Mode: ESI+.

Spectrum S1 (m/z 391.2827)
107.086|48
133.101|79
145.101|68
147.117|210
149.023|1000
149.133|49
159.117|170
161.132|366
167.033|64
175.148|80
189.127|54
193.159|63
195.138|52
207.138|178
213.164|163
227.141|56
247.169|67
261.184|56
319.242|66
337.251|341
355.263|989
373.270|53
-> Composition C24H39O4+; not identified further. Eluted at 5.1 min.
Peak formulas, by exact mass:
  355.263 C24H35O2+ loss of 2 H2O
  319.242 C24H31+ loss of H8O4
  261.184 C17H25O2+ loss of C7H14O2
  247.169 C16H23O2+ loss of C8H16O2
  213.164 C16H21+ loss of C8H18O4
  207.138 C13H19O2+ loss of C11H20O2
  195.138 C12H19O2+ loss of C12H20O2
  193.159 C13H21O+ loss of C11H18O3
  189.127 C13H17O+
  175.148 C13H19+
  167.033 C8H7O4+
  161.132 C12H17+
  159.117 C12H15+
  149.133 C11H17+
  149.023 C8H5O3+
  147.117 C11H15+
  145.101 C11H13+
  133.101 C10H13+
  107.086 C8H11+

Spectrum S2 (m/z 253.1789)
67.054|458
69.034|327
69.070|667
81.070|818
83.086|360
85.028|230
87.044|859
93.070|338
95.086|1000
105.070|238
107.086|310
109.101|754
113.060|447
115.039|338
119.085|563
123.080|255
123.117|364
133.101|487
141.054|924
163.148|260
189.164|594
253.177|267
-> Composition C15H25O3+; not identified further. Eluted at 5.1 min.
Peak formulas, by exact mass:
  189.164 C14H21+ loss of CH2O2 + H2O
  163.148 C12H19+ loss of C3H6O3
  141.054 C7H9O3+ loss of C8H16
  133.101 C10H13+ loss of C5H12O3
  123.117 C9H15+ loss of C6H10O3
  123.080 C8H11O+ loss of C7H14O2
  119.085 C9H11+ loss of C6H14O3
  115.039 C5H7O3+ loss of C10H18
  113.060 C6H9O2+ loss of C9H16O
  109.101 C8H13+ loss of C7H12O3
  107.086 C8H11+ loss of C7H14O3
  105.070 C8H9+ loss of C7H16O3
  95.086 C7H11+ loss of C8H14O3
  93.070 C7H9+ loss of C8H16O3
  87.044 C4H7O2+ loss of C11H18O
  85.028 C4H5O2+ loss of C11H20O
  83.086 C6H11+ loss of C9H14O3
  81.070 C6H9+ loss of C9H16O3
  69.070 C5H9+ loss of C10H16O3
  69.034 C4H5O+ loss of C11H20O2
  67.054 C5H7+ loss of C10H18O3

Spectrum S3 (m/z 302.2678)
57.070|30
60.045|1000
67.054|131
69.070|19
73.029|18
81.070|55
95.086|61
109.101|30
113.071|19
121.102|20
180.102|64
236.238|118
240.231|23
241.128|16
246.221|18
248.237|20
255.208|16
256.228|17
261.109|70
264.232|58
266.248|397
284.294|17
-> C17H36NO3+; most likely C17H35NO3 as [M+H]+. No structure assigned. Eluted at 5.2 min.
Candidates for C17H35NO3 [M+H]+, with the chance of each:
  2-dodecyl-5-(hydroxymethyl)pyrrolidine-3,4-diol, CCCCCCCCCCCCC1NC(CO)C(O)C1O 0.08
  CCC(O)CCCCCCCCC1CCC(O)C(CO)N1 (in silico) 0.07
  2-(hydroxymethyl)-6-undecylpiperidine-3,4-diol, CCCCCCCCCCCC1CC(O)C(O)C(CO)N1 0.04
  other 0.81
Peak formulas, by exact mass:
  266.248 C17H32NO+ loss of 2 H2O
  236.238 C16H30N+ loss of CH6O3
  95.086 C7H11+
  81.070 C6H9+
  67.054 C5H7+
  60.045 C2H6NO+

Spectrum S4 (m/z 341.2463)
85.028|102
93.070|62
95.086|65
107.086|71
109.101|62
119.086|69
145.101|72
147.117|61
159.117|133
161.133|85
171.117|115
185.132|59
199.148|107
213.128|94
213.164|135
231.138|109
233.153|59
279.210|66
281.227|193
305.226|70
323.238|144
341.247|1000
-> Composition C23H33O2+; not identified further. Likely class: Steroids and steroid derivatives. Eluted at 5.2 min.
Peak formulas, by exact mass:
  341.247 precursor
  323.238 C23H31O+ loss of H2O
  305.226 C23H29+ loss of 2 H2O
  281.227 C21H29+ loss of C2H4O2
  279.210 C21H27+ loss of C2H6O2
  233.153 C15H21O2+ loss of C8H12
  231.138 C15H19O2+ loss of C8H14
  213.164 C16H21+ loss of C7H12O2
  213.128 C15H17O+ loss of C8H16O
  199.148 C15H19+ loss of C8H14O2
  185.132 C14H17+ loss of C9H16O2
  171.117 C13H15+ loss of C10H18O2
  161.133 C12H17+ loss of C11H16O2
  159.117 C12H15+ loss of C11H18O2
  147.117 C11H15+ loss of C12H18O2
  145.101 C11H13+ loss of C12H20O2
  119.086 C9H11+
  109.101 C8H13+
  107.086 C8H11+
  95.086 C7H11+
  93.070 C7H9+
  85.028 C4H5O2+

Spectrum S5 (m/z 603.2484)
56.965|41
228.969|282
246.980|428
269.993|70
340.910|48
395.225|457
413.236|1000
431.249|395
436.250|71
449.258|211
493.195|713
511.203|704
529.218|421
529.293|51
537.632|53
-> Unassigned. Eluted at 5.2 min.

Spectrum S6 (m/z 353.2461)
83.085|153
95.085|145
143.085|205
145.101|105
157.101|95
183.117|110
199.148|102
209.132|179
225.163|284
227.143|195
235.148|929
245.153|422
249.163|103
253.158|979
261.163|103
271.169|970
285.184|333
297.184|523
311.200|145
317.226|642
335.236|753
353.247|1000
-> Composition C24H33O2+; not identified further. Eluted at 5.2 min.
Peak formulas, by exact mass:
  353.247 precursor
  335.236 C24H31O+ loss of H2O
  317.226 C24H29+ loss of 2 H2O
  311.200 C21H27O2+ loss of C3H6
  297.184 C20H25O2+ loss of C4H8
  285.184 C19H25O2+ loss of C5H8
  271.169 C18H23O2+ loss of C6H10
  253.158 C18H21O+ loss of C6H12O
  249.163 C19H21+ loss of C5H12O2
  245.153 C16H21O2+ loss of C8H12
  235.148 C18H19+ loss of C6H14O2
  227.143 C16H19O+ loss of C8H14O
  225.163 C17H21+ loss of C7H12O2
  209.132 C16H17+ loss of C8H16O2
  199.148 C15H19+ loss of C9H14O2
  183.117 C14H15+ loss of C10H18O2
  157.101 C12H13+ loss of C12H20O2
  145.101 C11H13+
  143.085 C11H11+
  95.085 C7H11+
  83.085 C6H11+

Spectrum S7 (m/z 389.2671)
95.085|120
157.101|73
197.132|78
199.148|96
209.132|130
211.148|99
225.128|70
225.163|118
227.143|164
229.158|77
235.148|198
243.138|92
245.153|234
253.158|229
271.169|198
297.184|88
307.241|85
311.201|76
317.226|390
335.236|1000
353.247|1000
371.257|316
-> Composition C24H37O4+; not identified further. Eluted at 5.2 min.
Peak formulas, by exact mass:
  371.257 C24H35O3+ loss of H2O
  353.247 C24H33O2+ loss of 2 H2O
  335.236 C24H31O+ loss of 3 H2O
  317.226 C24H29+ loss of H8O4
  311.201 C21H27O2+ loss of C3H10O2
  307.241 C23H31+ loss of CH6O4
  271.169 C18H23O2+ loss of C6H14O2
  245.153 C16H21O2+ loss of C8H16O2
  243.138 C16H19O2+ loss of C8H18O2
  229.158 C16H21O+ loss of C8H16O3
  227.143 C16H19O+ loss of C8H18O3
  225.163 C17H21+ loss of C7H16O4
  211.148 C16H19+ loss of C8H18O4
  209.132 C16H17+ loss of C8H20O4
  199.148 C15H19+ loss of C9H18O4
  197.132 C15H17+ loss of C9H20O4
  157.101 C12H13+
  95.085 C7H11+

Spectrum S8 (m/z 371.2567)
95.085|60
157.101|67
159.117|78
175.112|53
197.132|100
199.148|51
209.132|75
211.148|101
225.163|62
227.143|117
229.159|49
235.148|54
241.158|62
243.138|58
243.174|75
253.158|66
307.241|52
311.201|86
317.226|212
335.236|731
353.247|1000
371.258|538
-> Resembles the [M+H-H2O]+ spectrum of 12-Ketolithocholic acid (CC(CCC(=O)O)C1CCC2C3CCC4CC(O)CCC4(C)C3CC(=O)C12C, m/z 373.2737); the precursor differs by -H2. Ion formula C24H35O3+. The link is tentative. Possibly an in-source product of S7. Eluted at 5.2 min.
Peak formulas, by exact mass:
  371.258 precursor
  353.247 C24H33O2+ loss of H2O
  335.236 C24H31O+ loss of 2 H2O
  317.226 C24H29+ loss of 3 H2O
  307.241 C23H31+ loss of CH2O2 + H2O
  253.158 C18H21O+ loss of C6H14O2
  243.174 C17H23O+ loss of C7H12O2
  241.158 C17H21O+ loss of C7H14O2
  229.159 C16H21O+ loss of C8H14O2
  227.143 C16H19O+ loss of C8H16O2
  225.163 C17H21+ loss of C7H14O3
  211.148 C16H19+ loss of C8H16O3
  209.132 C16H17+ loss of C8H18O3
  199.148 C15H19+ loss of C9H16O3
  197.132 C15H17+ loss of C9H18O3
  159.117 C12H15+
  157.101 C12H13+
  95.085 C7H11+

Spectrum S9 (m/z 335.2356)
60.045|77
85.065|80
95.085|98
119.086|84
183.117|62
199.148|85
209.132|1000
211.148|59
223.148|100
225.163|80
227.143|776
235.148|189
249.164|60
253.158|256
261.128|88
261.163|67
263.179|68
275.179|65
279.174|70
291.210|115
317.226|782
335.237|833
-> Best ion formula, uncertain: C24H31O+. Eluted at 5.2 min.
Peak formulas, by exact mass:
  335.237 precursor
  317.226 C24H29+ loss of H2O
  291.210 C22H27+ loss of C2H4O
  279.174 C20H23O+ loss of C4H8
  275.179 C21H23+ loss of C3H8O
  263.179 C20H23+ loss of C4H8O
  261.163 C20H21+ loss of C4H10O
  253.158 C18H21O+ loss of C6H10
  249.164 C19H21+ loss of C5H10O
  235.148 C18H19+ loss of C6H12O
  227.143 C16H19O+ loss of C8H12
  225.163 C17H21+ loss of C7H10O
  223.148 C17H19+ loss of C7H12O
  211.148 C16H19+ loss of C8H12O
  209.132 C16H17+ loss of C8H14O
  199.148 C15H19+ loss of C9H12O
  183.117 C14H15+ loss of C10H16O
  119.086 C9H11+
  95.085 C7H11+
  85.065 C5H9O+

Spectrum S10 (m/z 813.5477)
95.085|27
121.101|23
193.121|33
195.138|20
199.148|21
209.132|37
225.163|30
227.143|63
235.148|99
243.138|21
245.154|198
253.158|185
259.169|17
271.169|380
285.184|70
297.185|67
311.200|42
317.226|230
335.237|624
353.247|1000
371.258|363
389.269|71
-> Composition C48H77O10+; not identified further. Eluted at 5.2 min.
Candidates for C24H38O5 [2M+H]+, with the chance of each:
  3-alpha-7-beta-12-keto, CC(CCC(=O)O)C1CCC2C3C(O)CC4CC(O)CCC4(C)C3CC(=O)C12C 0.30
  other 0.70
Peak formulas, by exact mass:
  389.269 C24H37O4+
  371.258 C24H35O3+
  353.247 C24H33O2+
  335.237 C24H31O+
  317.226 C24H29+
  311.200 C21H27O2+
  297.185 C20H25O2+
  285.184 C19H25O2+
  271.169 C18H23O2+
  253.158 C18H21O+
  245.154 C16H21O2+
  235.148 C18H19+
  227.143 C16H19O+

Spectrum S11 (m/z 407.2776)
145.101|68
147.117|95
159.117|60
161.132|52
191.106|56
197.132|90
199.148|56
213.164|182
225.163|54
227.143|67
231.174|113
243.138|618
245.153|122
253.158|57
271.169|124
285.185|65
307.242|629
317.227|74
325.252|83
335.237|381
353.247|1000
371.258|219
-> [M+H]+ of 3-alpha-7-beta-12-keto (C24H38O5); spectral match. CC(CCC(=O)O)C1CCC2C3C(O)CC4CC(O)CCC4(C)C3CC(=O)C12C. Eluted at 5.3 min.
Peak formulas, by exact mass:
  371.258 C24H35O3+ loss of 2 H2O
  353.247 C24H33O2+ loss of 3 H2O
  335.237 C24H31O+ loss of H8O4
  325.252 C23H33O+ loss of CH6O4
  317.227 C24H29+ loss of H10O5
  307.242 C23H31+ loss of CH8O5
  245.153 C16H21O2+ loss of C8H18O3
  231.174 C16H23O+ loss of C8H16O4
  213.164 C16H21+ loss of C8H18O5
  199.148 C15H19+
  197.132 C15H17+
  191.106 C12H15O2+
  161.132 C12H17+
  159.117 C12H15+
  147.117 C11H15+
  145.101 C11H13+

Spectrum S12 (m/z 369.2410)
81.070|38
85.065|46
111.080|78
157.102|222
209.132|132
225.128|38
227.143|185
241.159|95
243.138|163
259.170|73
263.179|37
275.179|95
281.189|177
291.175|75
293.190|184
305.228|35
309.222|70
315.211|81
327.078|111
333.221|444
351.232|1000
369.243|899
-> Composition C24H33O3+; not identified further. Eluted at 5.3 min.
Peak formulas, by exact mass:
  369.243 precursor
  351.232 C24H31O2+ loss of H2O
  333.221 C24H29O+ loss of 2 H2O
  315.211 C24H27+ loss of 3 H2O
  309.222 C22H29O+ loss of C2H4O2
  293.190 C21H25O+ loss of C3H8O2
  291.175 C21H23O+ loss of C3H10O2
  281.189 C20H25O+ loss of C4H8O2
  275.179 C21H23+ loss of C3H10O3
  259.170 C17H23O2+ loss of C7H10O
  243.138 C16H19O2+ loss of C8H14O
  241.159 C17H21O+ loss of C7H12O2
  227.143 C16H19O+ loss of C8H14O2
  209.132 C16H17+ loss of C8H16O3
  157.102 C12H13+
  111.080 C7H11O+
  85.065 C5H9O+

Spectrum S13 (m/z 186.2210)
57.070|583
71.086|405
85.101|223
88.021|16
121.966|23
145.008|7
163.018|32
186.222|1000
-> Composition C12H28N+; not identified further. Eluted at 5.4 min.
Peak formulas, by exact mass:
  186.222 precursor
  85.101 C6H13+ loss of C6H15N
  71.086 C5H11+ loss of C7H17N
  57.070 C4H9+ loss of C8H19N

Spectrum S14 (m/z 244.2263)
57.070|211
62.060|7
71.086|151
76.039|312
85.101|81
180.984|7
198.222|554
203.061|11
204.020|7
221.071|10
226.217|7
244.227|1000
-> [M+H]+ of C14H29NO2; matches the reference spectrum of CCCCCCCCCCCCNCC(=O)O. Branching and double-bond position are not determined by this spectrum. Eluted at 5.5 min.
Peak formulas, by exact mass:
  244.227 precursor
  198.222 C13H28N+ loss of CH2O2
  85.101 C6H13+ loss of C8H17NO2
  76.039 C2H6NO2+ loss of C12H24
  71.086 C5H11+ loss of C9H19NO2
  57.070 C4H9+ loss of C10H21NO2

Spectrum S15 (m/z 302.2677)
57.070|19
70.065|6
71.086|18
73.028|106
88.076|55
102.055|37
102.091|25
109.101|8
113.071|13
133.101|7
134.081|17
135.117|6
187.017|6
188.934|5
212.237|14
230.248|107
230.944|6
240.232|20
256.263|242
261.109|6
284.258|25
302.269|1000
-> C17H36NO3+; most likely C17H35NO3 as [M+H]+. No structure assigned. Eluted at 5.5 min.
Peak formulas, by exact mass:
  302.269 precursor
  284.258 C17H34NO2+ loss of H2O
  256.263 C16H34NO+ loss of CH2O2
  240.232 C15H30NO+ loss of C2H6O2
  230.248 C14H32NO+ loss of C3H4O2
  212.237 C14H30N+ loss of C3H6O3
  134.081 C5H12NO3+ loss of C12H24
  102.091 C5H12NO+
  102.055 C4H8NO2+
  88.076 C4H10NO+
  73.028 C3H5O2+
  71.086 C5H11+
  57.070 C4H9+

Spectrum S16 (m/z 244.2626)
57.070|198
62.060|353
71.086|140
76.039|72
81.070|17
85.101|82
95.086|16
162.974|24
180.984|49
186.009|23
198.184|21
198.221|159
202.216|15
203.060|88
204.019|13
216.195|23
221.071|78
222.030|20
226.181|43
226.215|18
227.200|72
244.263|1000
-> C15H34NO+; most likely C15H33NO as [M+H]+. No structure assigned. Eluted at 5.5 min.
Candidates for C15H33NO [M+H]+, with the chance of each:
  2-(tridecan-2-ylamino)ethanol, CCCCCCCCCCCC(C)NCCO 0.49
  2-tridecoxyethanamine, CCCCCCCCCCCCCOCCN 0.04
  1-(tridecan-2-ylamino)ethanol, CCCCCCCCCCCC(C)NC(C)O 0.03
  other 0.44
Peak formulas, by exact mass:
  244.263 precursor
  202.216 C12H28NO+ loss of C3H6
  198.221 C13H28N+ loss of C2H6O
  95.086 C7H11+ loss of C8H23NO
  85.101 C6H13+ loss of C9H21NO
  81.070 C6H9+ loss of C9H25NO
  71.086 C5H11+ loss of C10H23NO
  62.060 C2H8NO+ loss of C13H26
  57.070 C4H9+ loss of C11H25NO

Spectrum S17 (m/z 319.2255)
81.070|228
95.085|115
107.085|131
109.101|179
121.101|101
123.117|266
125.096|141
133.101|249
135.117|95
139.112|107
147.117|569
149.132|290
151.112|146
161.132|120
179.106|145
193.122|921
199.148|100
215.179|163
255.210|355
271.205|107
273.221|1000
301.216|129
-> Composition C20H31O3+; not identified further. Eluted at 5.6 min.
Peak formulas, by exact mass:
  301.216 C20H29O2+ loss of H2O
  273.221 C19H29O+ loss of CH2O2
  271.205 C19H27O+ loss of CH4O2
  255.210 C19H27+ loss of CH2O2 + H2O
  215.179 C16H23+ loss of C4H8O3
  199.148 C15H19+ loss of C5H12O3
  193.122 C12H17O2+ loss of C8H14O
  179.106 C11H15O2+ loss of C9H16O
  161.132 C12H17+ loss of C8H14O3
  151.112 C10H15O+ loss of C10H16O2
  149.132 C11H17+ loss of C9H14O3
  147.117 C11H15+ loss of C9H16O3
  139.112 C9H15O+ loss of C11H16O2
  135.117 C10H15+ loss of C10H16O3
  133.101 C10H13+ loss of C10H18O3
  125.096 C8H13O+ loss of C12H18O2
  123.117 C9H15+ loss of C11H16O3
  121.101 C9H13+ loss of C11H18O3
  109.101 C8H13+
  107.085 C8H11+
  95.085 C7H11+
  81.070 C6H9+

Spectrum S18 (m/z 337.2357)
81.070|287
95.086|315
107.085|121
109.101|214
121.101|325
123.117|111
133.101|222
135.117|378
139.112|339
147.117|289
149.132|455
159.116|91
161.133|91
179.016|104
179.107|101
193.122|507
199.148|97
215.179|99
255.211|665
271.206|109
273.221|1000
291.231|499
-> C20H33O4+; most likely C20H32O4 as [M+H]+. No structure assigned. Eluted at 5.6 min.
Peak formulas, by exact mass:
  291.231 C19H31O2+ loss of CH2O2
  273.221 C19H29O+ loss of CH2O2 + H2O
  271.206 C19H27O+ loss of CH6O3
  255.211 C19H27+ loss of CH6O4
  215.179 C16H23+ loss of C4H10O4
  193.122 C12H17O2+ loss of C8H16O2
  179.107 C11H15O2+ loss of C9H18O2
  161.133 C12H17+ loss of C8H16O4
  159.116 C12H15+ loss of C8H18O4
  149.132 C11H17+ loss of C9H16O4
  147.117 C11H15+ loss of C9H18O4
  139.112 C9H15O+ loss of C11H18O3
  135.117 C10H15+
  133.101 C10H13+
  123.117 C9H15+
  121.101 C9H13+
  109.101 C8H13+
  107.085 C8H11+
  95.086 C7H11+
  81.070 C6H9+

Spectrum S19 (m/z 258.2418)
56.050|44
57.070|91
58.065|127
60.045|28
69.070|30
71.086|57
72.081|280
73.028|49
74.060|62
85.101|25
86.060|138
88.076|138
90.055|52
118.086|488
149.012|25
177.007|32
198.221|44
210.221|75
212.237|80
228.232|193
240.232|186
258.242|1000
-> Composition C15H32NO2+; not identified further. Eluted at 5.6 min.
Peak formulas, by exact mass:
  258.242 precursor
  240.232 C15H30NO+ loss of H2O
  228.232 C14H30NO+ loss of CH2O
  212.237 C14H30N+ loss of CH2O2
  210.221 C14H28N+ loss of CH4O2
  198.221 C13H28N+ loss of C2H4O2
  118.086 C5H12NO2+ loss of C10H20
  90.055 C3H8NO2+ loss of C12H24
  88.076 C4H10NO+ loss of C11H22O
  86.060 C4H8NO+ loss of C11H24O
  85.101 C6H13+ loss of C9H19NO2
  74.060 C3H8NO+ loss of C12H24O
  73.028 C3H5O2+ loss of C12H27N
  72.081 C4H10N+ loss of C11H22O2
  71.086 C5H11+ loss of C10H21NO2
  69.070 C5H9+ loss of C10H23NO2
  60.045 C2H6NO+ loss of C13H26O
  58.065 C3H8N+
  57.070 C4H9+
  56.050 C3H6N+

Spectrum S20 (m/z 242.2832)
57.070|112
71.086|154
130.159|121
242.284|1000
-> Composition C16H36N+; not identified further. Eluted at 5.7 min.
Peak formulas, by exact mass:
  242.284 precursor
  130.159 C8H20N+ loss of C8H16
  71.086 C5H11+ loss of C11H25N
  57.070 C4H9+ loss of C12H27N

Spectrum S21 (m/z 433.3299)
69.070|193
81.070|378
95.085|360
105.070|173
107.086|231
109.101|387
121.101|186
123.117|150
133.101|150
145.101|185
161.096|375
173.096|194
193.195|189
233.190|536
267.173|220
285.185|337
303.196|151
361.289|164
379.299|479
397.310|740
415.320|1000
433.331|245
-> Composition C27H45O4+; not identified further. Eluted at 5.8 min.
Peak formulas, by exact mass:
  433.331 precursor
  415.320 C27H43O3+ loss of H2O
  397.310 C27H41O2+ loss of 2 H2O
  379.299 C27H39O+ loss of 3 H2O
  361.289 C27H37+ loss of H8O4
  303.196 C19H27O3+ loss of C8H18O
  233.190 C16H25O+
  193.195 C14H25+
  173.096 C12H13O+
  161.096 C11H13O+
  145.101 C11H13+
  133.101 C10H13+
  123.117 C9H15+
  121.101 C9H13+
  109.101 C8H13+
  107.086 C8H11+
  105.070 C8H9+
  95.085 C7H11+
  81.070 C6H9+
  69.070 C5H9+

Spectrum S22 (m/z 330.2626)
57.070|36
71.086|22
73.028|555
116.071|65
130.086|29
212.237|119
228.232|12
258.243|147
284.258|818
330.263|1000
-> Composition C18H36NO4+; not identified further. Eluted at 5.8 min.
Peak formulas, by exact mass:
  330.263 precursor
  284.258 C17H34NO2+ loss of CH2O2
  258.243 C15H32NO2+ loss of C3H4O2
  212.237 C14H30N+ loss of C4H6O4
  116.071 C5H10NO2+
  73.028 C3H5O2+
  57.070 C4H9+

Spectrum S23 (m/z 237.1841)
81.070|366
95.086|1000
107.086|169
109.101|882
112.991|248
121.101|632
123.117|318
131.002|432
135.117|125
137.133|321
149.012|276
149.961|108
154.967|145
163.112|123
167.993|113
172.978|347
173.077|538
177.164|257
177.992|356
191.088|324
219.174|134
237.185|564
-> Composition C15H25O2+; not identified further. Eluted at 5.8 min.
Peak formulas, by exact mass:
  237.185 precursor
  219.174 C15H23O+ loss of H2O
  177.164 C13H21+ loss of C2H4O2
  163.112 C11H15O+ loss of C4H10O
  137.133 C10H17+ loss of C5H8O2
  135.117 C10H15+ loss of C5H10O2
  123.117 C9H15+ loss of C6H10O2
  121.101 C9H13+ loss of C6H12O2
  109.101 C8H13+ loss of C7H12O2
  107.086 C8H11+ loss of C7H14O2
  95.086 C7H11+ loss of C8H14O2
  81.070 C6H9+ loss of C9H16O2

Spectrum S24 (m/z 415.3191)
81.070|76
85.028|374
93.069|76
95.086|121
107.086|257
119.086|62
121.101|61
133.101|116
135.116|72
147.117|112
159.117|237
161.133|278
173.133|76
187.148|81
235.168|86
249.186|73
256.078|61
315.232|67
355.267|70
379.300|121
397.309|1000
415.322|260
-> Composition C27H43O3+; not identified further. Likely class: Steroids and steroid derivatives. Eluted at 5.8 min.
Peak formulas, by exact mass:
  415.322 precursor
  397.309 C27H41O2+ loss of H2O
  379.300 C27H39O+ loss of 2 H2O
  315.232 C21H31O2+ loss of C6H12O
  249.186 C16H25O2+ loss of C11H18O
  235.168 C15H23O2+ loss of C12H20O
  187.148 C14H19+
  173.133 C13H17+
  161.133 C12H17+
  159.117 C12H15+
  147.117 C11H15+
  135.116 C10H15+
  133.101 C10H13+
  121.101 C9H13+
  119.086 C9H11+
  107.086 C8H11+
  95.086 C7H11+
  93.069 C7H9+
  85.028 C4H5O2+
  81.070 C6H9+

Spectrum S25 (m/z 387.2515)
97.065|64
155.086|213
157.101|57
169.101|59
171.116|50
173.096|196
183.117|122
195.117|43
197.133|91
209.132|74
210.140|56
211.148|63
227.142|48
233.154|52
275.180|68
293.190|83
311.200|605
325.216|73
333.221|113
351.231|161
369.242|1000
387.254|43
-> Composition C24H35O4+; not identified further. Likely class: Steroids and steroid derivatives. Eluted at 5.8 min.
Peak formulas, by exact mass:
  387.254 precursor
  369.242 C24H33O3+ loss of H2O
  351.231 C24H31O2+ loss of 2 H2O
  333.221 C24H29O+ loss of 3 H2O
  325.216 C22H29O2+ loss of C2H6O2
  311.200 C21H27O2+ loss of C3H8O2
  293.190 C21H25O+ loss of C3H10O3
  275.180 C21H23+ loss of C3H12O4
  233.154 C15H21O2+ loss of C9H14O2
  227.142 C16H19O+ loss of C8H16O3
  211.148 C16H19+ loss of C8H16O4
  209.132 C16H17+ loss of C8H18O4
  197.133 C15H17+ loss of C9H18O4
  195.117 C15H15+ loss of C9H20O4
  183.117 C14H15+
  173.096 C12H13O+
  171.116 C13H15+
  169.101 C13H13+
  157.101 C12H13+
  155.086 C12H11+
  97.065 C6H9O+

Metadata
Sample origin: Panthera leo
Acquired on: Q Exactive
Run details: extract: 50% methanol; method: LC-MS/MS, Q Exactive, DDA; material: feces
Project: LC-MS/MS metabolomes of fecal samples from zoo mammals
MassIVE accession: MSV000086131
